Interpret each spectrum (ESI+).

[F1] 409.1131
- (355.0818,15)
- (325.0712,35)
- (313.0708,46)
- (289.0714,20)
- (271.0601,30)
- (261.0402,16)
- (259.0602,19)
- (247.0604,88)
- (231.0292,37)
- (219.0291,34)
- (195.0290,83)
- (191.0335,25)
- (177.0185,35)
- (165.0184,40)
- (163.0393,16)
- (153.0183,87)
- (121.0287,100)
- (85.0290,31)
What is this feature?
Likely formula C19H20O10 ([M+H]+, ion C19H21O10+). (p = 0.97). CE 27.5.

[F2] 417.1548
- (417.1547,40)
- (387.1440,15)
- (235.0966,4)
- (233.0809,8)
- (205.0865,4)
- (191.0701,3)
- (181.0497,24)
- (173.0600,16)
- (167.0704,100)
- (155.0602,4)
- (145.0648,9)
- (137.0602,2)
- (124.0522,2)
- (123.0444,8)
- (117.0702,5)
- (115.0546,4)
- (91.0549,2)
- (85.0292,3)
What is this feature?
Composition C22H25O8+; not identified further. (p = 0.99). CE 27.5.

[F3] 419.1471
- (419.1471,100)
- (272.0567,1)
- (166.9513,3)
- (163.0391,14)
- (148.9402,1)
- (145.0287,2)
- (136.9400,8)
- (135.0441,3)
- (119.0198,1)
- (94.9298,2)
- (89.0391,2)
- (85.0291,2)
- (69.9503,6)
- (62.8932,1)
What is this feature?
No confident match or formula. CE 27.5.

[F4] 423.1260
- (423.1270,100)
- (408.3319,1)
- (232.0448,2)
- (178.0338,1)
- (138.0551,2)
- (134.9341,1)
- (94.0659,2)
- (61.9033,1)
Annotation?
Not annotated. CE 27.5.

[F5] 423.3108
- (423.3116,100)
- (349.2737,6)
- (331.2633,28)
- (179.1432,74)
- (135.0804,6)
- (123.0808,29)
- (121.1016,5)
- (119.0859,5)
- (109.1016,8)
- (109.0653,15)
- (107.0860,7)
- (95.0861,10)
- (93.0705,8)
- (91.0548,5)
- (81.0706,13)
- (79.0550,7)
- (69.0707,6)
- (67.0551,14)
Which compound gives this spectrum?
Likely formula C25H42O5 ([M+H]+, ion C25H43O5+). (p = 0.83). CE 27.5.
Possible structures for C25H42O5 [M+H]+ (probability): CCCCCc1oc(C=CCCCCCCCCC(=O)OCC(O)CO)c(C)c1C (in silico) (0.16); none of these (0.84)

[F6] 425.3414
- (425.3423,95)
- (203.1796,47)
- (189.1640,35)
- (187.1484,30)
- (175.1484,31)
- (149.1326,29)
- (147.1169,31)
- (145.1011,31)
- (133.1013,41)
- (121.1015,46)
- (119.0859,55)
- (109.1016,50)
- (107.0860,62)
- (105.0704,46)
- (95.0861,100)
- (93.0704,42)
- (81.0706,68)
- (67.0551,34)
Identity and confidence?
Composition C29H45O2+; not identified further. (p = 0.90). CE 27.5.

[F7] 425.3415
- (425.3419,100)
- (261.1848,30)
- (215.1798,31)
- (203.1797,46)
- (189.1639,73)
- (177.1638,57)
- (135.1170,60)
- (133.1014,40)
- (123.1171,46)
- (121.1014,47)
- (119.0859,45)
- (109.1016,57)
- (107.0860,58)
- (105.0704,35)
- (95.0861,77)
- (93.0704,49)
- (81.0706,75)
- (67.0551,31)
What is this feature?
Composition C29H45O2+; not identified further. Likely class: Prenol lipids. (p = 0.90). CE 27.5.

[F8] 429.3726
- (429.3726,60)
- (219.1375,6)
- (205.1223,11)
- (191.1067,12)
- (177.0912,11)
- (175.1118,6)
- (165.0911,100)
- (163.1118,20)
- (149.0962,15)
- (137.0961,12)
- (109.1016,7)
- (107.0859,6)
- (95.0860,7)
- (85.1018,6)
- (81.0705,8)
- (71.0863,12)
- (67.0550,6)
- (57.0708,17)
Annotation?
Composition C29H49O2+; not identified further. Likely class: Prenol lipids. (p = 0.99). CE 27.5.

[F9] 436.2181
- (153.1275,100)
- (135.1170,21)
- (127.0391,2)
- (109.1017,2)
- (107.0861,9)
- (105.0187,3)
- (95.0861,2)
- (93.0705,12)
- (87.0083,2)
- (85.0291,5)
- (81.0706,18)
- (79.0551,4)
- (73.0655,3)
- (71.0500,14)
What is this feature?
Likely formula C19H30O10 ([M+NH4]+, ion C19H34NO10+). (p = 1.00). CE 27.5.

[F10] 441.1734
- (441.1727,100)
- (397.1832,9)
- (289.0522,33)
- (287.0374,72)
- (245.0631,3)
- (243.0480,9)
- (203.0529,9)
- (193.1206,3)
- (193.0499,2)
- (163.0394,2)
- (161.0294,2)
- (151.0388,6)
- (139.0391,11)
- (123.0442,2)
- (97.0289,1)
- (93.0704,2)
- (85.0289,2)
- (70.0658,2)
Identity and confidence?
Likely formula C19H30O10 ([M+Na]+, ion C19H30NaO10+). (p = 0.96). CE 27.5.

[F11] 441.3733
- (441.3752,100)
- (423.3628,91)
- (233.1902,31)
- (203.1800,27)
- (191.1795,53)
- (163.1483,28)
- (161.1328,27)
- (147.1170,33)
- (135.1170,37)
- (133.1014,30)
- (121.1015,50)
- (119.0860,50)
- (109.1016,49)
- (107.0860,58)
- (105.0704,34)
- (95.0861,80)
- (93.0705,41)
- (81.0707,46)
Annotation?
Composition C30H49O2+; not identified further. (p = 1.00). CE 27.5.

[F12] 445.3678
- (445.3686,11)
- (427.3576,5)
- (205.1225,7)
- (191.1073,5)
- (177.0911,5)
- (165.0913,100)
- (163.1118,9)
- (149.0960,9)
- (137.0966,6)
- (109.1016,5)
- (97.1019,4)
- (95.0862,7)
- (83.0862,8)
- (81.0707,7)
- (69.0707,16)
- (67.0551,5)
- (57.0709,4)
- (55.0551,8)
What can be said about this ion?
Composition C29H49O3+; not identified further. (p = 1.00). CE 27.5.

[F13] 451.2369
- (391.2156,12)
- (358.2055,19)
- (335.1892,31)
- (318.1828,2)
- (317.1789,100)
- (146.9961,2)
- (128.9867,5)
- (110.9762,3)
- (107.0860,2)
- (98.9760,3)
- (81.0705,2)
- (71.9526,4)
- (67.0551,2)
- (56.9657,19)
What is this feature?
No annotation. CE 27.5.

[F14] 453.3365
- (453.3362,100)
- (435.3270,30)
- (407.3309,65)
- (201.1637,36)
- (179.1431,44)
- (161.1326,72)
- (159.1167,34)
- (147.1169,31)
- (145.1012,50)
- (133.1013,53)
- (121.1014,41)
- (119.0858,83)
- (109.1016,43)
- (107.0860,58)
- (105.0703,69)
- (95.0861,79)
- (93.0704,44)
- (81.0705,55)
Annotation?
Composition C30H45O3+; not identified further. (p = 1.00). CE 27.5.

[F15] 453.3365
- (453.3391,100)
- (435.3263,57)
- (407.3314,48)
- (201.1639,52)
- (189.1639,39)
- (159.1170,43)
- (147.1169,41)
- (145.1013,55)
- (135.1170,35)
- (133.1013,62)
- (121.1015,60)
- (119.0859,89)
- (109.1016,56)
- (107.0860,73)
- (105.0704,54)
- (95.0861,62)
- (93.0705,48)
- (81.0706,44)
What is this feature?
Composition C30H45O3+; not identified further. (p = 1.00). CE 27.5.

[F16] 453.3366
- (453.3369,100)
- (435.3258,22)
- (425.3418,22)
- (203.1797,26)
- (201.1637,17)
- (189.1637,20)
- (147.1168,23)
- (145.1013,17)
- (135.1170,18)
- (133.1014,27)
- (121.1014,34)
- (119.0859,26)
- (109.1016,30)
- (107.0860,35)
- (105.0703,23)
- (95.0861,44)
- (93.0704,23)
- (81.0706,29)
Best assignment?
Composition C30H45O3+; not identified further. (p = 1.00). CE 27.5.

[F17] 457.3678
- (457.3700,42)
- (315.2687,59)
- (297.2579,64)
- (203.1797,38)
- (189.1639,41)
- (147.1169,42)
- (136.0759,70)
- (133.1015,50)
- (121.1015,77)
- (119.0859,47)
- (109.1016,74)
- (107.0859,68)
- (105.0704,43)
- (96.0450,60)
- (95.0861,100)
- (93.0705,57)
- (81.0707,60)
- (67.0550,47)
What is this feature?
Likely formula C30H48O3 ([M+H]+, ion C30H49O3+). (p = 0.84). CE 27.5.

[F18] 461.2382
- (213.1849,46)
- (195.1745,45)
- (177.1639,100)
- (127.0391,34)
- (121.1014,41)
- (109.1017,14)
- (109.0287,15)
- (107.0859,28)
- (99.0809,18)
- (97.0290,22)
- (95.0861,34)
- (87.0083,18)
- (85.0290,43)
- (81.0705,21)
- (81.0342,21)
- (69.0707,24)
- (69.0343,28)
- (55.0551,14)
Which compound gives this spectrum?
Composition C22H37O10+; not identified further. (p = 1.00). CE 27.5.

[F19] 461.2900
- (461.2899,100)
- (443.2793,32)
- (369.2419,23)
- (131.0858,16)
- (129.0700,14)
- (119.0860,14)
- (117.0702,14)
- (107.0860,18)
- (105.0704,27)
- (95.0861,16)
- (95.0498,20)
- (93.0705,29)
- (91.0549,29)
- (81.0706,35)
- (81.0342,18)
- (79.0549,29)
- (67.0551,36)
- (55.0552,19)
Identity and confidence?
Composition C27H41O6+; not identified further. (p = 0.97). CE 27.5.

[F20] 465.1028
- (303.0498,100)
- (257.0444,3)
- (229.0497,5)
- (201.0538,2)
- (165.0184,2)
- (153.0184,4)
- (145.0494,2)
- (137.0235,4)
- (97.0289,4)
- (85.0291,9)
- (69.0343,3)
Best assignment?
Hyperoside, C21H20O12, [M+H]+, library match (level 2). SMILES O=c1c(OC2OC(CO)C(O)C(O)C2O)c(-c2ccc(O)c(O)c2)oc2cc(O)cc(O)c12 Alternative with the same formula: Isoquercitroside (O=c1c(OC2OC(C(O)CO)C(O)C2O)c(-c2ccc(O)c(O)c2)oc2cc(O)cc(O)c12). CE 27.5.

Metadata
Species named by the depositors: Coffea arabica
MS platform: Q Exactive
Data set: Reference metabolome of Coffea arabica, several tissues, redundant spectra removed
